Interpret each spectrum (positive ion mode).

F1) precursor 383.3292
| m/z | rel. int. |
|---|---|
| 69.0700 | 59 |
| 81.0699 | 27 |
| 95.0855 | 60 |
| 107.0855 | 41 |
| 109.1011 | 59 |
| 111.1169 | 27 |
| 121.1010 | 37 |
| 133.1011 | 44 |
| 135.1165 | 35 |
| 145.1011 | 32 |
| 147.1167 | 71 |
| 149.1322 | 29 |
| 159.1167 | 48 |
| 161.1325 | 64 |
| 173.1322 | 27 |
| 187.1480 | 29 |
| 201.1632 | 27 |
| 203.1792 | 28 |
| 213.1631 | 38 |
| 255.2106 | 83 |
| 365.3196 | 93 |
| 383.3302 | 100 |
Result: The ion is C27H43O+. Class: Steroids and steroid derivatives. RT 454 s.
Assigned peaks: m/z 383.3302 C27H43O+ (precursor); m/z 365.3196 C27H41+ (H2O lost); m/z 255.2106 C19H27+; m/z 213.1631 C16H21+; m/z 203.1792 C15H23+; m/z 201.1632 C15H21+; m/z 187.1480 C14H19+; m/z 173.1322 C13H17+; m/z 161.1325 C12H17+; m/z 159.1167 C12H15+; m/z 149.1322 C11H17+; m/z 147.1167 C11H15+; m/z 145.1011 C11H13+; m/z 135.1165 C10H15+; m/z 133.1011 C10H13+; m/z 121.1010 C9H13+; m/z 111.1169 C8H15+; m/z 109.1011 C8H13+; m/z 107.0855 C8H11+; m/z 95.0855 C7H11+; m/z 81.0699 C6H9+; m/z 69.0700 C5H9+

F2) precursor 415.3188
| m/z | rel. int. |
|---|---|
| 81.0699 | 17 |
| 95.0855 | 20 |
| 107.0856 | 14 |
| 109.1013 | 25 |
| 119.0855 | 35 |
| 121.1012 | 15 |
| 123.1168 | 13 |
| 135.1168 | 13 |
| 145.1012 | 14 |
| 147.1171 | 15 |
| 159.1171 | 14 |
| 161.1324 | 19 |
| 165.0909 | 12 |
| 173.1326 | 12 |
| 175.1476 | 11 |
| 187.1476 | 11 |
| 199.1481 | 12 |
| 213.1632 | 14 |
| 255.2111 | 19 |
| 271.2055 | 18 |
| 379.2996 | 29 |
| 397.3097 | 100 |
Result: The ion is C27H43O3+. Class: Steroids and steroid derivatives. RT 456 s.
Assigned peaks: m/z 397.3097 C27H41O2+ (H2O lost); m/z 379.2996 C27H39O+ (2 H2O lost); m/z 271.2055 C19H27O+; m/z 255.2111 C19H27+; m/z 213.1632 C16H21+; m/z 199.1481 C15H19+; m/z 187.1476 C14H19+; m/z 175.1476 C13H19+; m/z 173.1326 C13H17+; m/z 165.0909 C10H13O2+; m/z 161.1324 C12H17+; m/z 159.1171 C12H15+; m/z 147.1171 C11H15+; m/z 145.1012 C11H13+; m/z 135.1168 C10H15+; m/z 123.1168 C9H15+; m/z 121.1012 C9H13+; m/z 119.0855 C9H11+; m/z 109.1013 C8H13+; m/z 107.0856 C8H11+; m/z 95.0855 C7H11+; m/z 81.0699 C6H9+

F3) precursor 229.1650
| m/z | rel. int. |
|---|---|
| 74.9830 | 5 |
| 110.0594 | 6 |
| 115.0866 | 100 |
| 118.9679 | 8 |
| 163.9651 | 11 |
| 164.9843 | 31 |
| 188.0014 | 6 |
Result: The ion is C10H21N4O2+. RT 457 s.
Assigned peaks: m/z 115.0866 C5H11N2O+; m/z 110.0594 C6H8NO+

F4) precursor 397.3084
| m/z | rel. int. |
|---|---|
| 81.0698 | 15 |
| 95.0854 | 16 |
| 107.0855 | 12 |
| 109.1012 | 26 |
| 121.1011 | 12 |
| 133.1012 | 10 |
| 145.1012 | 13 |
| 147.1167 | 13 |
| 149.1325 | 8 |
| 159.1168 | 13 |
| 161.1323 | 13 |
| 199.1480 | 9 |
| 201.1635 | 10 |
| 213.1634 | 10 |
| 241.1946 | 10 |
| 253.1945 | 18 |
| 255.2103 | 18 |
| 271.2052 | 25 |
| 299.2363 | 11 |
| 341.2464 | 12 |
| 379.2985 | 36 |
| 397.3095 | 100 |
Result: The ion is C27H41O2+. Class: Steroids and steroid derivatives. RT 457 s.
Assigned peaks: m/z 397.3095 C27H41O2+ (precursor); m/z 379.2985 C27H39O+ (H2O lost); m/z 341.2464 C23H33O2+ (C4H8 lost); m/z 299.2363 C21H31O+ (C6H10O lost); m/z 271.2052 C19H27O+; m/z 255.2103 C19H27+; m/z 253.1945 C19H25+; m/z 241.1946 C18H25+; m/z 213.1634 C16H21+; m/z 201.1635 C15H21+; m/z 199.1480 C15H19+; m/z 161.1323 C12H17+; m/z 159.1168 C12H15+; m/z 149.1325 C11H17+; m/z 147.1167 C11H15+; m/z 145.1012 C11H13+; m/z 133.1012 C10H13+; m/z 121.1011 C9H13+; m/z 109.1012 C8H13+; m/z 107.0855 C8H11+; m/z 95.0854 C7H11+; m/z 81.0698 C6H9+

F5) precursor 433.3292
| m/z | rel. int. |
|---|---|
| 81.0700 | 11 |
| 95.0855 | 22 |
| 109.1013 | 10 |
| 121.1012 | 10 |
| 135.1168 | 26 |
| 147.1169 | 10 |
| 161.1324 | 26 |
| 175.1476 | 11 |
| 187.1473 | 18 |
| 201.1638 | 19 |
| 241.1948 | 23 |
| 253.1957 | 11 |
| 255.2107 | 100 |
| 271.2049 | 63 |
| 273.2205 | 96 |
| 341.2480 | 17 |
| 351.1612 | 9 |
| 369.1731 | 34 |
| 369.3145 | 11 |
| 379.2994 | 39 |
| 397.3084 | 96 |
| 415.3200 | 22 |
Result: The ion is C27H45O4+. RT 458 s.
Assigned peaks: m/z 415.3200 C27H43O3+ (H2O lost); m/z 397.3084 C27H41O2+ (2 H2O lost); m/z 379.2994 C27H39O+ (3 H2O lost); m/z 369.3145 C26H41O+ (CH2O2 + H2O lost); m/z 273.2205 C19H29O+; m/z 271.2049 C19H27O+; m/z 255.2107 C19H27+; m/z 241.1948 C18H25+; m/z 201.1638 C15H21+; m/z 187.1473 C14H19+; m/z 175.1476 C13H19+; m/z 161.1324 C12H17+; m/z 147.1169 C11H15+; m/z 135.1168 C10H15+; m/z 121.1012 C9H13+; m/z 109.1013 C8H13+; m/z 95.0855 C7H11+; m/z 81.0700 C6H9+

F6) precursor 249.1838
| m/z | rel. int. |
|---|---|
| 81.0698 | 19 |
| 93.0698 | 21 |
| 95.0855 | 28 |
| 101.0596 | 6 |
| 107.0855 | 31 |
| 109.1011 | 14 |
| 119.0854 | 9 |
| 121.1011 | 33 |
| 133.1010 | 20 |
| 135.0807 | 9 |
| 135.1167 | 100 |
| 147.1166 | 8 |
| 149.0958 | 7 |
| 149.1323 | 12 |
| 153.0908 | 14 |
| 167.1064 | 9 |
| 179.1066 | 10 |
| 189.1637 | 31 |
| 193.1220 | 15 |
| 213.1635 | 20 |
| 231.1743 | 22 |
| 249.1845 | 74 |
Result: The ion is C16H25O2+. RT 460 s.
Assigned peaks: m/z 249.1845 C16H25O2+ (precursor); m/z 231.1743 C16H23O+ (H2O lost); m/z 213.1635 C16H21+ (2 H2O lost); m/z 193.1220 C12H17O2+ (C4H8 lost); m/z 189.1637 C14H21+ (C2H4O2 lost); m/z 179.1066 C11H15O2+ (C5H10 lost); m/z 167.1064 C10H15O2+ (C6H10 lost); m/z 153.0908 C9H13O2+ (C7H12 lost); m/z 149.1323 C11H17+; m/z 149.0958 C10H13O+; m/z 147.1166 C11H15+; m/z 135.1167 C10H15+; m/z 135.0807 C9H11O+; m/z 133.1010 C10H13+; m/z 121.1011 C9H13+; m/z 119.0854 C9H11+; m/z 109.1011 C8H13+; m/z 107.0855 C8H11+; m/z 101.0596 C5H9O2+; m/z 95.0855 C7H11+; m/z 93.0698 C7H9+; m/z 81.0698 C6H9+

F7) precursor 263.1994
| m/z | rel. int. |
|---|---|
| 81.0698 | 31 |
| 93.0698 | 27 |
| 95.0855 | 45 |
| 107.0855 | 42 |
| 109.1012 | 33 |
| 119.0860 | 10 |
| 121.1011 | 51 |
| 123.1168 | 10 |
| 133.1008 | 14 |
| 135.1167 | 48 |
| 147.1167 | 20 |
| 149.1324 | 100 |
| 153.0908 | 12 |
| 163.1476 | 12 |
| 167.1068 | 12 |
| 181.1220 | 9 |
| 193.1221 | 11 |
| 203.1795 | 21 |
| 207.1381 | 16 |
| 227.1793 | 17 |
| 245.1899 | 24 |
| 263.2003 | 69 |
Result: The ion is C17H27O2+. RT 460 s.
Assigned peaks: m/z 263.2003 C17H27O2+ (precursor); m/z 245.1899 C17H25O+ (H2O lost); m/z 227.1793 C17H23+ (2 H2O lost); m/z 207.1381 C13H19O2+ (C4H8 lost); m/z 203.1795 C15H23+ (C2H4O2 lost); m/z 193.1221 C12H17O2+ (C5H10 lost); m/z 181.1220 C11H17O2+ (C6H10 lost); m/z 167.1068 C10H15O2+ (C7H12 lost); m/z 163.1476 C12H19+; m/z 153.0908 C9H13O2+; m/z 149.1324 C11H17+; m/z 147.1167 C11H15+; m/z 135.1167 C10H15+; m/z 133.1008 C10H13+; m/z 123.1168 C9H15+; m/z 121.1011 C9H13+; m/z 119.0860 C9H11+; m/z 109.1012 C8H13+; m/z 107.0855 C8H11+; m/z 95.0855 C7H11+; m/z 93.0698 C7H9+; m/z 81.0698 C6H9+

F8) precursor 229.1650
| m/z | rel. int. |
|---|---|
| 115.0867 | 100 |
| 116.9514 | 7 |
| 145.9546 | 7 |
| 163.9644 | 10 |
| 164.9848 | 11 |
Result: The ion is C10H21N4O2+. RT 463 s.
Assigned peaks: m/z 115.0867 C5H11N2O+

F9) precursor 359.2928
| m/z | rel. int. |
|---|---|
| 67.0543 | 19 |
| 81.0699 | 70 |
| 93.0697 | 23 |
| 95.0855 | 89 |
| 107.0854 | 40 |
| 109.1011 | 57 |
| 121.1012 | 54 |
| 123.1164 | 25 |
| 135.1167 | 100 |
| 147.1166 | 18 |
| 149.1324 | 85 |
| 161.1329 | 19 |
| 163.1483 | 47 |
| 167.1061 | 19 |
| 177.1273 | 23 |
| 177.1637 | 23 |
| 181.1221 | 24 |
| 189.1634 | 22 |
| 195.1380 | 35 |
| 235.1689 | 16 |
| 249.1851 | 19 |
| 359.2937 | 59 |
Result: Level 2: Lithocholic acid | C24H40O3 | [M+H-H2O]+ | CC(CCC(=O)O)C1CCC2C3CCC4CC(O)CCC4(C)C3CCC12C No standard was run, so an isomer is possible. (Lipids and lipid-like molecules / Steroids and steroid derivatives). RT 466 s.
Assigned peaks: m/z 359.2937 C24H39O2+ (precursor); m/z 249.1851 C16H25O2+; m/z 235.1689 C15H23O2+; m/z 195.1380 C12H19O2+; m/z 189.1634 C14H21+; m/z 181.1221 C11H17O2+; m/z 177.1637 C13H21+; m/z 177.1273 C12H17O+; m/z 167.1061 C10H15O2+; m/z 163.1483 C12H19+; m/z 161.1329 C12H17+; m/z 149.1324 C11H17+; m/z 147.1166 C11H15+; m/z 135.1167 C10H15+; m/z 123.1164 C9H15+; m/z 121.1012 C9H13+; m/z 109.1011 C8H13+; m/z 107.0854 C8H11+; m/z 95.0855 C7H11+; m/z 93.0697 C7H9+; m/z 81.0699 C6H9+; m/z 67.0543 C5H7+

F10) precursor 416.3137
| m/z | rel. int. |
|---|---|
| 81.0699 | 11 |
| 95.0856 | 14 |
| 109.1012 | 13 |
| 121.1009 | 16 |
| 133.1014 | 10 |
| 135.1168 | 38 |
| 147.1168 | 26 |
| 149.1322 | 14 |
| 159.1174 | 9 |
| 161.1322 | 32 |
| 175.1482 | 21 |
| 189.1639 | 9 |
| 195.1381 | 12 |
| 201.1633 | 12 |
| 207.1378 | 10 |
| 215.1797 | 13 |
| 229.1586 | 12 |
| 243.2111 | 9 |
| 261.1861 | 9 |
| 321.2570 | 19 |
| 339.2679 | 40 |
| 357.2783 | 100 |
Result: The ion is C26H42NO3+. Class: Steroids and steroid derivatives. RT 468 s.
Assigned peaks: m/z 357.2783 C24H37O2+ (C2H5NO lost); m/z 339.2679 C24H35O+ (C2H7NO2 lost); m/z 321.2570 C24H33+ (C2H9NO3 lost); m/z 243.2111 C18H27+; m/z 229.1586 C16H21O+; m/z 215.1797 C16H23+; m/z 207.1378 C13H19O2+; m/z 201.1633 C15H21+; m/z 195.1381 C12H19O2+; m/z 189.1639 C14H21+; m/z 175.1482 C13H19+; m/z 161.1322 C12H17+; m/z 159.1174 C12H15+; m/z 149.1322 C11H17+; m/z 147.1168 C11H15+; m/z 135.1168 C10H15+; m/z 133.1014 C10H13+; m/z 121.1009 C9H13+; m/z 109.1012 C8H13+; m/z 95.0856 C7H11+; m/z 81.0699 C6H9+

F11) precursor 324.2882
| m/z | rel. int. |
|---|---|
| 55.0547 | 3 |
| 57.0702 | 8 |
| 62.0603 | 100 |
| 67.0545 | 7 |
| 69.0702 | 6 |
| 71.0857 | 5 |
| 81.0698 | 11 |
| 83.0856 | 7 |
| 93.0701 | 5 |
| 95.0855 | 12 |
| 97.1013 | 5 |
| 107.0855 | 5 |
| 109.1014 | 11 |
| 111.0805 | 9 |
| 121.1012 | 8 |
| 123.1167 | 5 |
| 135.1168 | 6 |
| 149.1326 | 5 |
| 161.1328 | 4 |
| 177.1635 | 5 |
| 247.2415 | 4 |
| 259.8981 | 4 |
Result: [M+H]+ of NAE 18:2, C20H37NO2. RT 469 s.
Assigned peaks: m/z 247.2415 C18H31+ (C2H7NO2 lost); m/z 177.1635 C13H21+; m/z 149.1326 C11H17+; m/z 135.1168 C10H15+; m/z 123.1167 C9H15+; m/z 121.1012 C9H13+; m/z 111.0805 C7H11O+; m/z 109.1014 C8H13+; m/z 107.0855 C8H11+; m/z 97.1013 C7H13+; m/z 95.0855 C7H11+; m/z 93.0701 C7H9+; m/z 83.0856 C6H11+; m/z 81.0698 C6H9+; m/z 71.0857 C5H11+; m/z 69.0702 C5H9+; m/z 67.0545 C5H7+; m/z 62.0603 C2H8NO+; m/z 57.0702 C4H9+

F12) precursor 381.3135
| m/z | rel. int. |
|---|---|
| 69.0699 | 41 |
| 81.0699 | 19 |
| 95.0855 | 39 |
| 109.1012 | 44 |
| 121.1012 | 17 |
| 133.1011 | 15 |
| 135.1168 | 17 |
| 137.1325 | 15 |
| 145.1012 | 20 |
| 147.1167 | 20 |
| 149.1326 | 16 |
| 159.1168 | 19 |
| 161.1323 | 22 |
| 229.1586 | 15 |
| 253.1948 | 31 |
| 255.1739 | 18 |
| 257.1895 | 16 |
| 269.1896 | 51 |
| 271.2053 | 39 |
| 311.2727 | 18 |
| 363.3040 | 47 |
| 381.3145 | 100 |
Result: The ion is C27H41O+. Class: Steroids and steroid derivatives. RT 469 s.
Assigned peaks: m/z 381.3145 C27H41O+ (precursor); m/z 363.3040 C27H39+ (H2O lost); m/z 311.2727 C23H35+ (C4H6O lost); m/z 271.2053 C19H27O+; m/z 269.1896 C19H25O+; m/z 257.1895 C18H25O+; m/z 255.1739 C18H23O+; m/z 253.1948 C19H25+; m/z 229.1586 C16H21O+; m/z 161.1323 C12H17+; m/z 159.1168 C12H15+; m/z 149.1326 C11H17+; m/z 147.1167 C11H15+; m/z 145.1012 C11H13+; m/z 137.1325 C10H17+; m/z 135.1168 C10H15+; m/z 133.1011 C10H13+; m/z 121.1012 C9H13+; m/z 109.1012 C8H13+; m/z 95.0855 C7H11+; m/z 81.0699 C6H9+; m/z 69.0699 C5H9+

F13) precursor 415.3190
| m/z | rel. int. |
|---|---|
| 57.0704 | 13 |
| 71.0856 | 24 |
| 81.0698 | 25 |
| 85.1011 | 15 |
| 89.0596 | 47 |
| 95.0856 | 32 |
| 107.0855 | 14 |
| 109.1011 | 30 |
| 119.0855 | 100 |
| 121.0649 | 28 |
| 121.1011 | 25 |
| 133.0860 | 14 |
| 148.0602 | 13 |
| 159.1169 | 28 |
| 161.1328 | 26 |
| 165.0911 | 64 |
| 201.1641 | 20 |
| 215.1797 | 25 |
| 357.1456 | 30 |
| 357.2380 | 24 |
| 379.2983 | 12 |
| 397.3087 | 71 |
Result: The ion is C27H43O3+. Class: Steroids and steroid derivatives. Possibly formed in the source. RT 471 s.
Assigned peaks: m/z 397.3087 C27H41O2+ (H2O lost); m/z 379.2983 C27H39O+ (2 H2O lost); m/z 215.1797 C16H23+; m/z 201.1641 C15H21+; m/z 165.0911 C10H13O2+; m/z 161.1328 C12H17+; m/z 159.1169 C12H15+; m/z 121.1011 C9H13+; m/z 121.0649 C8H9O+; m/z 119.0855 C9H11+; m/z 109.1011 C8H13+; m/z 107.0855 C8H11+; m/z 95.0856 C7H11+; m/z 85.1011 C6H13+; m/z 81.0698 C6H9+; m/z 71.0856 C5H11+; m/z 57.0704 C4H9+

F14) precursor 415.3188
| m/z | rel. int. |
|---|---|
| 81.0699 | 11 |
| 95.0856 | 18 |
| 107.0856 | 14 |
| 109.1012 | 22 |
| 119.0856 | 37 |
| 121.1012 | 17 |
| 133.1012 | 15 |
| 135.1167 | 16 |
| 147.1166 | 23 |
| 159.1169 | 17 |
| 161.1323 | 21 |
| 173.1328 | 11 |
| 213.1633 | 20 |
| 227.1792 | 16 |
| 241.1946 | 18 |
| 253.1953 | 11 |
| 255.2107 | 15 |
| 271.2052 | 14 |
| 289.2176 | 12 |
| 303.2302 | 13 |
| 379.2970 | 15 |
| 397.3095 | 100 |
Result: The ion is C27H43O3+. RT 477 s.
Assigned peaks: m/z 397.3095 C27H41O2+ (H2O lost); m/z 271.2052 C19H27O+; m/z 255.2107 C19H27+; m/z 253.1953 C19H25+; m/z 241.1946 C18H25+; m/z 227.1792 C17H23+; m/z 213.1633 C16H21+; m/z 173.1328 C13H17+; m/z 161.1323 C12H17+; m/z 159.1169 C12H15+; m/z 147.1166 C11H15+; m/z 135.1167 C10H15+; m/z 133.1012 C10H13+; m/z 121.1012 C9H13+; m/z 119.0856 C9H11+; m/z 109.1012 C8H13+; m/z 107.0856 C8H11+; m/z 95.0856 C7H11+; m/z 81.0699 C6H9+

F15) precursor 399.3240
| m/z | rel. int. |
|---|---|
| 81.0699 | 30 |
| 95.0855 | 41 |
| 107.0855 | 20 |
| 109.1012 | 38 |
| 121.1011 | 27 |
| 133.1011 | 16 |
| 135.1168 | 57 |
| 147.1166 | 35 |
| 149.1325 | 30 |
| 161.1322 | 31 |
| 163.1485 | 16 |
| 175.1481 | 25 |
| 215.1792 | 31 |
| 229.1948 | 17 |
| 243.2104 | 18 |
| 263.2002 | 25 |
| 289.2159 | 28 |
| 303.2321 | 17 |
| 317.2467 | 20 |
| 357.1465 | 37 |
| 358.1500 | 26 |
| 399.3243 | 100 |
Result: Level 3: related to the [M+H-2H2O]+ ion of ChenoDeoxyCholic acid, CC(CCC(=O)O)C1CCC2C3C(O)CC4CC(O)CCC4(C)C3CCC12C, with +C3H6 (+42.0470 Da). Ion formula C27H43O2+. Treat the relationship as a lead only. RT 478 s.
Assigned peaks: m/z 399.3243 C27H43O2+ (precursor); m/z 317.2467 C21H33O2+ (C6H10 lost); m/z 303.2321 C20H31O2+ (C7H12 lost); m/z 289.2159 C19H29O2+; m/z 263.2002 C17H27O2+; m/z 243.2104 C18H27+; m/z 229.1948 C17H25+; m/z 215.1792 C16H23+; m/z 175.1481 C13H19+; m/z 163.1485 C12H19+; m/z 161.1322 C12H17+; m/z 149.1325 C11H17+; m/z 147.1166 C11H15+; m/z 135.1168 C10H15+; m/z 133.1011 C10H13+; m/z 121.1011 C9H13+; m/z 109.1012 C8H13+; m/z 107.0855 C8H11+; m/z 95.0855 C7H11+; m/z 81.0699 C6H9+

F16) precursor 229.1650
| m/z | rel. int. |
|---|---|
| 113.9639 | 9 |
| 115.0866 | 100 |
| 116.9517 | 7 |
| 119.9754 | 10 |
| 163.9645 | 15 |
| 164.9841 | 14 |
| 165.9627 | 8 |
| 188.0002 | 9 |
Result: The ion is C10H21N4O2+. RT 479 s.
Assigned peaks: m/z 115.0866 C5H11N2O+

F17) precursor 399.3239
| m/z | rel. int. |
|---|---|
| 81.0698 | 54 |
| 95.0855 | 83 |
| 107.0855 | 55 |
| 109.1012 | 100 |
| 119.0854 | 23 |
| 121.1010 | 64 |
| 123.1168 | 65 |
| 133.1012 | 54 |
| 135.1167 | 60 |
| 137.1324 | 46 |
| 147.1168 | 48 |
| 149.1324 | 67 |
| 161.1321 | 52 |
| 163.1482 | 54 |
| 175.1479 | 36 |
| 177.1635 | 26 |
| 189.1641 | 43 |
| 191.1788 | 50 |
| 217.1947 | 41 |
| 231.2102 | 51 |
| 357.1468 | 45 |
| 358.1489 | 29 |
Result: The ion is C27H43O2+. Class: Steroids and steroid derivatives. RT 484 s.
Assigned peaks: m/z 231.2102 C17H27+; m/z 217.1947 C16H25+; m/z 191.1788 C14H23+; m/z 189.1641 C14H21+; m/z 177.1635 C13H21+; m/z 175.1479 C13H19+; m/z 163.1482 C12H19+; m/z 161.1321 C12H17+; m/z 149.1324 C11H17+; m/z 147.1168 C11H15+; m/z 137.1324 C10H17+; m/z 135.1167 C10H15+; m/z 133.1012 C10H13+; m/z 123.1168 C9H15+; m/z 121.1010 C9H13+; m/z 119.0854 C9H11+; m/z 109.1012 C8H13+; m/z 107.0855 C8H11+; m/z 95.0855 C7H11+; m/z 81.0698 C6H9+

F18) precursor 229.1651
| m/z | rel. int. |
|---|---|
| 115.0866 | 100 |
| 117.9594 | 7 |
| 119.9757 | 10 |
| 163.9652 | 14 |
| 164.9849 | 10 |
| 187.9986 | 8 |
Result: The ion is C10H21N4O2+. RT 484 s.
Assigned peaks: m/z 115.0866 C5H11N2O+

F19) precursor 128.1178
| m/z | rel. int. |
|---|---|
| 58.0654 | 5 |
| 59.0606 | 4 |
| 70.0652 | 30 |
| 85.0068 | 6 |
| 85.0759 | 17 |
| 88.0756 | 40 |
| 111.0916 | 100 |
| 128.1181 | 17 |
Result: The ion is C6H14N3+. RT 488 s.
Assigned peaks: m/z 128.1181 C6H14N3+ (precursor); m/z 111.0916 C6H11N2+ (NH3 lost); m/z 85.0759 C4H9N2+ (C2H5N lost); m/z 70.0652 C4H8N+ (C2H6N2 lost); m/z 59.0606 C2H7N2+ (C4H7N lost); m/z 58.0654 C3H8N+ (C3H6N2 lost)
Possible structures for C6H13N3 [M+H]+ (probability): 2-(2-methyl-4,5-dihydroimidazol-1-yl)ethanamine, CC1=NCCN1CCN: 0.10; other: 0.90

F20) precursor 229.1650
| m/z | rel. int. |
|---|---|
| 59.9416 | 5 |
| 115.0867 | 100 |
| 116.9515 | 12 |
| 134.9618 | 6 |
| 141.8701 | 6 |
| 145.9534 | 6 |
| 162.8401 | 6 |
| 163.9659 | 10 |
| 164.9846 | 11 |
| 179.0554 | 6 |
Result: The ion is C10H21N4O2+. RT 490 s.
Assigned peaks: m/z 115.0867 C5H11N2O+

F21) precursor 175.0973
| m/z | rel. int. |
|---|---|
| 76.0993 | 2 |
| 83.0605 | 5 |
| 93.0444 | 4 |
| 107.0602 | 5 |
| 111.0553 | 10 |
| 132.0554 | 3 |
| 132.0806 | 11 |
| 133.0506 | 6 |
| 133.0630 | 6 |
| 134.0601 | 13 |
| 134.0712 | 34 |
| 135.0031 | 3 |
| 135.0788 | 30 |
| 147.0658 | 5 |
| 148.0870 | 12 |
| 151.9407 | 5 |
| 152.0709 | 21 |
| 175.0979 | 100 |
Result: The ion is C9H11N4+. RT 490 s.
Assigned peaks: m/z 175.0979 C9H11N4+ (precursor); m/z 148.0870 C8H10N3+ (HCN lost); m/z 147.0658 C7H7N4+ (C2H4 lost); m/z 135.0788 C7H9N3+•; m/z 134.0712 C7H8N3+ (C2H3N lost); m/z 133.0630 C7H7N3+•; m/z 133.0506 C6H5N4+ (C3H6 lost); m/z 132.0554 C7H6N3+ (C2H5N lost); m/z 107.0602 C6H7N2+ (C3H4N2 lost); m/z 93.0444 C5H5N2+ (C4H6N2 lost); m/z 83.0605 C4H7N2+ (C5H4N2 lost)

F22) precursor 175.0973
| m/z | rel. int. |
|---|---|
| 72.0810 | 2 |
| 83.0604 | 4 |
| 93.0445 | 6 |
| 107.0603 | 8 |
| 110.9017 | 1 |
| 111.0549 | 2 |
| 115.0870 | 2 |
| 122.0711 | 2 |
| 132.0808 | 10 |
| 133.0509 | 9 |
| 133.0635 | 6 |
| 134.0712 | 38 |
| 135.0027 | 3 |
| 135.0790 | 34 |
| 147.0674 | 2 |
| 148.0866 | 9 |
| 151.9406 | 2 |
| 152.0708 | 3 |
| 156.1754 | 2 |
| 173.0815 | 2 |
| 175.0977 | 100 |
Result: The ion is C9H11N4+. RT 497 s.
Assigned peaks: m/z 175.0977 C9H11N4+ (precursor); m/z 148.0866 C8H10N3+ (HCN lost); m/z 147.0674 C7H7N4+ (C2H4 lost); m/z 135.0790 C7H9N3+•; m/z 134.0712 C7H8N3+ (C2H3N lost); m/z 133.0635 C7H7N3+•; m/z 133.0509 C6H5N4+ (C3H6 lost); m/z 122.0711 C6H8N3+ (C3H3N lost); m/z 107.0603 C6H7N2+ (C3H4N2 lost); m/z 93.0445 C5H5N2+ (C4H6N2 lost); m/z 83.0604 C4H7N2+ (C5H4N2 lost)

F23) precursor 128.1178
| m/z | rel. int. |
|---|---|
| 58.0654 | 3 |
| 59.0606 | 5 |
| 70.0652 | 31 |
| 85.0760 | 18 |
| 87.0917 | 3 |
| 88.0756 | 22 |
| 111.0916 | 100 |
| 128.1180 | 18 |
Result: The ion is C6H14N3+. RT 500 s.
Assigned peaks: m/z 128.1180 C6H14N3+ (precursor); m/z 111.0916 C6H11N2+ (NH3 lost); m/z 85.0760 C4H9N2+ (C2H5N lost); m/z 70.0652 C4H8N+ (C2H6N2 lost); m/z 59.0606 C2H7N2+ (C4H7N lost)
Possible structures for C6H13N3 [M+H]+ (probability): 2-(2-methyl-4,5-dihydroimidazol-1-yl)ethanamine, CC1=NCCN1CCN: 0.23; (2-methyl-1,4,5,6-tetrahydropyrimidin-6-yl)methanamine, CC1=NCCC(CN)N1: 0.12; other: 0.65

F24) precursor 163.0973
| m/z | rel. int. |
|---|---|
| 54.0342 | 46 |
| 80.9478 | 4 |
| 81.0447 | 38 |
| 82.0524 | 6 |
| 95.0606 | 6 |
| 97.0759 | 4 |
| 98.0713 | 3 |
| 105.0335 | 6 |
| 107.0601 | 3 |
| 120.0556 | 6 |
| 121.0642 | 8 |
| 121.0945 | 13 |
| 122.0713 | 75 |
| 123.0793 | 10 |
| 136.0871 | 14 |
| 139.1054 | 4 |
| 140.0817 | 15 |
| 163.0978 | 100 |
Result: The ion is C8H11N4+. RT 501 s.
Assigned peaks: m/z 163.0978 C8H11N4+ (precursor); m/z 136.0871 C7H10N3+ (HCN lost); m/z 123.0793 C6H9N3+•; m/z 122.0713 C6H8N3+ (C2H3N lost); m/z 121.0642 C6H7N3+•; m/z 120.0556 C6H6N3+ (C2H5N lost); m/z 98.0713 C4H8N3+ (C4H3N lost); m/z 97.0759 C5H9N2+ (C3H2N2 lost); m/z 95.0606 C5H7N2+ (C3H4N2 lost); m/z 81.0447 C4H5N2+ (C4H6N2 lost); m/z 54.0342 C3H4N+

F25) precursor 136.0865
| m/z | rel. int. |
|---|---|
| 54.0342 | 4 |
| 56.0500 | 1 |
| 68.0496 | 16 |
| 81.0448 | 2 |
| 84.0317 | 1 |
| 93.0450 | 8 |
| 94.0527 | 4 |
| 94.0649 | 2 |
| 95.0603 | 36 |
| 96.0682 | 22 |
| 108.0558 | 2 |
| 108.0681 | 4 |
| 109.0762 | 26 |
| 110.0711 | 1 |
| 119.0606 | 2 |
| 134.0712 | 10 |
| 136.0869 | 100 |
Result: The ion is C7H10N3+. RT 501 s.
Assigned peaks: m/z 136.0869 C7H10N3+ (precursor); m/z 119.0606 C7H7N2+ (NH3 lost); m/z 109.0762 C6H9N2+ (HCN lost); m/z 108.0681 C6H8N2+•; m/z 108.0558 C5H6N3+ (C2H4 lost); m/z 95.0603 C5H7N2+ (C2H3N lost); m/z 94.0649 C6H8N+ (CH2N2 lost); m/z 94.0527 C5H6N2+•; m/z 93.0450 C5H5N2+ (C2H5N lost); m/z 81.0448 C4H5N2+ (C3H5N lost); m/z 68.0496 C4H6N+ (C3H4N2 lost); m/z 56.0500 C3H6N+ (C4H4N2 lost); m/z 54.0342 C3H4N+ (C4H6N2 lost)

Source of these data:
Sample origin: Felis chaus
Instrument: Q Exactive
Preparation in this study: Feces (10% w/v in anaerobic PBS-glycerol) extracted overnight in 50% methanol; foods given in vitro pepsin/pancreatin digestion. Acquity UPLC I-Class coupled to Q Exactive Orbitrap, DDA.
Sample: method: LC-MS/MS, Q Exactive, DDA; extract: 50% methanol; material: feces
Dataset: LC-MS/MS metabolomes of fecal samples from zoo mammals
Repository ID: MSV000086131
